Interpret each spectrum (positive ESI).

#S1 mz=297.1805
strong (>30%): 72.082 [C4H10N+] 86.097 [C5H12N+] 138.092 [C8H12NO+] 151.087 [C8H11N2O+] 152.107 [C9H14NO+] 198.113 [C10H16NO3+ (loss of C5H9NO)] 211.108 [C10H15N2O3+ (loss of C5H10O)] 297.183 [precursor]
medium (5-30%): 69.071 [C5H9+] 137.072 [C7H9N2O+] 139.087 [C7H11N2O+] 140.107 [C8H14NO+] 154.124 [C9H16NO+] 156.103 [C8H14NO2+] 166.087 [C9H12NO2+] 170.118 [C9H16NO2+] 175.088 180.139 [C11H18NO+] 184.097 [C9H14NO3+] 193.098 [C10H13N2O2+] 251.176 [C14H23N2O2+ (loss of CH2O2)] 256.265
Call: Ion formula probably C15H25N2O4+. RT = 10.9 min

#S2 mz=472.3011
strong (>30%): 86.097 [C5H12N+] 200.129 [C10H18NO3+]
medium (5-30%): 54.054 135.974 164.139 [C6H18N3O2+] 182.119 [C10H16NO2+] 216.791 228.125 [C11H18NO4+] 230.118 [C14H16NO2+] 354.072
Call: Ion C23H42N3O7+, likely [M+H]+ of C23H41N3O7; structure open. RT = 10.9 min

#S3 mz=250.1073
strong (>30%): 204.102 [C12H14NO2+ (loss of CH2O2)] 232.098 [C13H14NO3+ (loss of H2O)] 250.108 [precursor]
medium (5-30%): 60.045 [C2H6NO+] 130.008 173.107 180.102 [C10H14NO2+ (loss of C3H2O2)] 190.086 [C11H12NO2+ (loss of C2H4O2)] 232.156 233.158
Call: Composition C13H16NO4+; not identified further. RT = 11.0 min

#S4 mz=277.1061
strong (>30%): 189.055 [C11H9O3+ (loss of C4H8O2)] 190.063 [C11H10O3+•] 217.087 [C13H13O3+ (loss of C2H4O2)] 259.097 [C15H15O4+ (loss of H2O)] 259.145
medium (5-30%): 67.055 [C5H7+] 69.071 [C5H9+] 81.071 [C6H9+] 93.071 [C7H9+] 95.050 [C6H7O+] 95.086 [C7H11+] 107.086 [C8H11+] 109.029 [C6H5O2+] 121.102 [C9H13+] 133.102 [C10H13+] 135.117 136.076 149.133 163.076 [C10H11O2+] 187.088 213.970 231.122
Call: Ion C15H17O5+, likely [M+H]+ of C15H16O5; structure open. RT = 11.0 min

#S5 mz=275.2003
strong (>30%): 275.202 [precursor]
medium (5-30%): 81.071 [C6H9+] 91.055 [C7H7+] 93.071 [C7H9+] 95.086 [C7H11+] 105.071 [C8H9+] 107.086 [C8H11+] 119.086 [C9H11+] 121.102 [C9H13+] 131.086 [C10H11+] 133.102 [C10H13+] 145.102 [C11H13+] 147.117 [C11H15+] 149.097 [C10H13O+] 159.118 [C12H15+] 161.133 [C12H17+] 173.133 [C13H17+] 239.181 [C18H23+ (loss of 2 H2O)] 252.055 257.190 [C18H25O+ (loss of H2O)]
weak (<5%): 67.055 [C5H7+] 83.086 [C6H11+]
Call: Composition C18H27O2+; not identified further. Likely class: Fatty Acyls. RT = 11.0 min

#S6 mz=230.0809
strong (>30%): 160.076 [C10H10NO+ (loss of C3H2O2)] 202.087 [C12H12NO2+ (loss of CO)] 230.081 [precursor]
medium (5-30%): 86.061 97.029 [C5H5O2+] 98.061 [C5H8NO+] 105.071 [C8H9+] 132.081 [C9H10N+ (loss of C4H2O3)] 152.091 156.081 [C11H10N+ (loss of C2H2O3)] 158.061 [C10H8NO+ (loss of C3H4O2)] 159.068 [C10H9NO+•] 174.092 [C11H12NO+ (loss of C2O2)] 182.082 184.076 [C12H10NO+ (loss of CH2O2)] 188.071 [C11H10NO2+ (loss of C2H2O)] 194.082 194.101 202.123 212.092 212.110 212.129
Call: Composition C13H12NO3+; not identified further. RT = 11.0 min

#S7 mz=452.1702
strong (>30%): 452.172 [precursor]
medium (5-30%): 322.108 [C19H16NO4+] 324.123 340.119 [C19H18NO5+] 347.117 [C21H17NO4+•] 364.119 [C21H18NO5+ (loss of C4H8O2)] 365.126 [C21H19NO5+•] 366.135 [C21H20NO5+ (loss of C4H6O2)] 434.161 [C25H24NO6+ (loss of H2O)]
weak (<5%): 70.066 [C4H8N+] 81.034 [C5H5O+] 86.097 [C5H12N+] 254.082 [C15H12NO3+] 272.095 280.942 294.114 [C18H16NO3+] 306.116 323.116 [C19H17NO4+•] 339.192 348.123 [C18H20O7+•] 368.111 416.154
Call: Composition C25H26NO7+; not identified further. RT = 11.1 min

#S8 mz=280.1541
strong (>30%): 86.097 [C5H12N+] 163.076 [C10H11O2+]
medium (5-30%): 120.082 [C8H10N+] 121.065 [C8H9O+] 132.102 [C6H14NO2+] 156.139 [C9H18NO+] 164.079 234.114 [C13H16NO3+ (loss of C2H6O)] 234.150 [C14H20NO2+ (loss of CH2O2)] 280.154 [precursor]
weak (<5%): 81.034 81.070 135.081 195.113 211.078 220.134 235.075 256.940 257.099 262.108 262.143 275.106
Call: Composition C15H22NO4+; not identified further. Likely class: Carboxylic acids and derivatives. RT = 11.1 min

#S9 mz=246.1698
strong (>30%): 70.066 [C4H8N+] 86.097 [C5H12N+] 95.013 [C5H3O2+] 120.081 [C8H10N+] 121.085 200.165 [C11H22NO2+ (loss of CH2O2)]
medium (5-30%): 71.069 108.045 [C6H6NO+] 121.065 [C8H9O+] 124.088 132.103 [C6H14NO2+] 135.044 [C8H7O2+] 176.972 184.094 200.072 200.107 200.127 204.074 204.102 218.118 228.067 228.123
Call: Composition C12H24NO4+; not identified further. Likely class: Carboxylic acids and derivatives. RT = 11.1 min

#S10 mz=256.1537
strong (>30%): 105.034 [C7H5O+] 117.070 [C9H9+] 134.097 [C9H12N+]
medium (5-30%): 91.055 [C7H7+] 192.139 [C12H18NO+ (loss of CH2O2 + H2O)] 210.150 [C12H20NO2+ (loss of CH2O2)] 228.103 238.123 239.106
weak (<5%): 106.037 122.061 142.050 178.107 182.097 196.116 210.091 220.133 233.024 238.145 [C13H20NO3+ (loss of H2O)] 256.157 [precursor]
Call: Ion C13H22NO4+, likely [M+H]+ of C13H21NO4; structure open. RT = 11.1 min

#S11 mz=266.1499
strong (>30%): 266.150 [precursor]
medium (5-30%): 109.077 [C6H9N2+] 152.082 [C7H10N3O+] 178.086 [C10H12NO2+ (loss of C3H8N2O)] 220.146 [C12H18N3O+ (loss of CH2O2)] 248.185
weak (<5%): 69.071 [C5H9+] 86.097 [C5H12N+] 120.081 [C8H10N+] 125.071 [C6H9N2O+] 137.071 [C7H9N2O+] 153.067 [C7H9N2O2+] 164.083 [C8H10N3O+] 165.103 [C9H13N2O+] 184.018 192.102 [C11H14NO2+ (loss of C2H6N2O)] 195.113 [C10H15N2O2+ (loss of C3H5NO)] 221.149 221.182 222.161 [C12H20N3O+ (loss of CO2)] 238.087 248.130
Call: Ion C13H20N3O3+, likely [M+H]+ of C13H19N3O3; structure open. Likely class: Carboxylic acids and derivatives. RT = 11.1 min

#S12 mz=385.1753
strong (>30%): 176.108 [C11H14NO+] 339.172 [C20H23N2O3+ (loss of CH2O2)]
medium (5-30%): 86.097 [C5H12N+] 95.050 [C6H7O+] 97.066 [C6H9O+] 107.050 [C7H7O+] 109.065 [C7H9O+] 121.065 [C8H9O+] 148.113 [C10H14N+] 198.092 [C13H12NO+] 204.103 [C12H14NO2+] 204.139 [C13H18NO+] 205.134 [C12H17N2O+] 219.114 [C12H15N2O2+] 226.087 [C14H12NO2+] 226.109 [C11H16NO4+] 311.178 321.145 [C16H21N2O5+ (loss of C5H4)]
weak (<5%): 81.071 164.107 [C10H14NO+] 254.081 367.181
Call: Ion C21H25N2O5+, likely [M+H]+ of C21H24N2O5; structure open. RT = 11.1 min

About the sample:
Source given for the study: cereal vinegar sediment (food)
MS platform: Q Exactive HF-X
Run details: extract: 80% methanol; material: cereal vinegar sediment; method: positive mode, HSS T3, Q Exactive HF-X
Study: LC-MS raw data for cereal vinegar sediments
Tags: cereal vinegar sediment, LC-MS
MassIVE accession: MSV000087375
